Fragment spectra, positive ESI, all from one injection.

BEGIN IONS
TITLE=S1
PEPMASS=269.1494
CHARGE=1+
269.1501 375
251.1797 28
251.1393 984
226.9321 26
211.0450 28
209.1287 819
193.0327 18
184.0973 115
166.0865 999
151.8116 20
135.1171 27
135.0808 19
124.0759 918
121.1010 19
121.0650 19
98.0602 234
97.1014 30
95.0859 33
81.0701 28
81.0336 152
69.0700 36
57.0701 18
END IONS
C13H21N2O4+; most likely C13H20N2O4 as [M+H]+. No structure assigned. RT 611 s.
Possible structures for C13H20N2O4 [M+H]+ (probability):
  O=C(O)CC(CCN1CCCC1=O)N1CCCC1=O (in silico): 0.15
  other: 0.85
Peak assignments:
  269.1501 C13H21N2O4+ precursor
  251.1393 C13H19N2O3+ (H2O lost)
  209.1287 C11H17N2O2+ (C2H4O2 lost)
  184.0973 C9H14NO3+ (C4H7NO lost)
  166.0865 C9H12NO2+ (C4H9NO2 lost)
  124.0759 C7H10NO+ (C6H11NO3 lost)
  98.0602 C5H8NO+ (C8H13NO3 lost)
  81.0336 C5H5O+ (C8H16N2O3 lost)

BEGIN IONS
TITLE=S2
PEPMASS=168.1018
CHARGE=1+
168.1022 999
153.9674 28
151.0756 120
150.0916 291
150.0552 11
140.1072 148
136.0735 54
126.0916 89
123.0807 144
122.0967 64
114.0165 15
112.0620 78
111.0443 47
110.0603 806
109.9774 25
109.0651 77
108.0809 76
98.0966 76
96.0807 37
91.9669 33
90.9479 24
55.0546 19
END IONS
Ion formula C9H14NO2+; adduct and structure open. RT 596 s.
Peak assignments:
  168.1022 C9H14NO2+ precursor
  151.0756 C9H11O2+ (NH3 lost)
  150.0916 C9H12NO+ (H2O lost)
  140.1072 C8H14NO+ (CO lost)
  126.0916 C7H12NO+ (C2H2O lost)
  123.0807 C8H11O+ (CH3NO lost)
  122.0967 C8H12N+ (CH2O2 lost)
  111.0443 C6H7O2+ (C3H7N lost)
  110.0603 C6H8NO+ (C3H6O lost)
  109.0651 C7H9O+ (C2H5NO lost)
  108.0809 C7H10N+ (C2H4O2 lost)
  98.0966 C6H12N+ (C3H2O2 lost)
  96.0807 C6H10N+ (C3H4O2 lost)

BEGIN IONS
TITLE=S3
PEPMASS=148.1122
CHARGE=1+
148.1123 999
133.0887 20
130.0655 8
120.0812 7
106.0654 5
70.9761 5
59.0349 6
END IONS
C10H14N+; most likely C10H13N as [M+H]+. No structure assigned. RT 611 s.
Possible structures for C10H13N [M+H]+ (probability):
  Actinidine, Cc1cncc2c1CCC2C: 0.44
  N-methyl-1,2,3,4-tetrahydroquinoline, CN1CCCc2ccccc21: 0.11
  5,6-bis(ethenyl)-3-methyl-2,3-dihydropyridine, C=CC1=CC(C)CN=C1C=C: 0.11
  other: 0.34
Peak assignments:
  148.1123 C10H14N+ precursor
  120.0812 C8H10N+ (C2H4 lost)
  106.0654 C7H8N+ (C3H6 lost)

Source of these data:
Mass spectrometer: Q Exactive HF
Method: LC-HRMS Q Exactive HF, positive mode
Extract: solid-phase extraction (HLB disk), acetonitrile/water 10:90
Setting: river, Luxembourg monitoring
Material: river surface water
Dataset: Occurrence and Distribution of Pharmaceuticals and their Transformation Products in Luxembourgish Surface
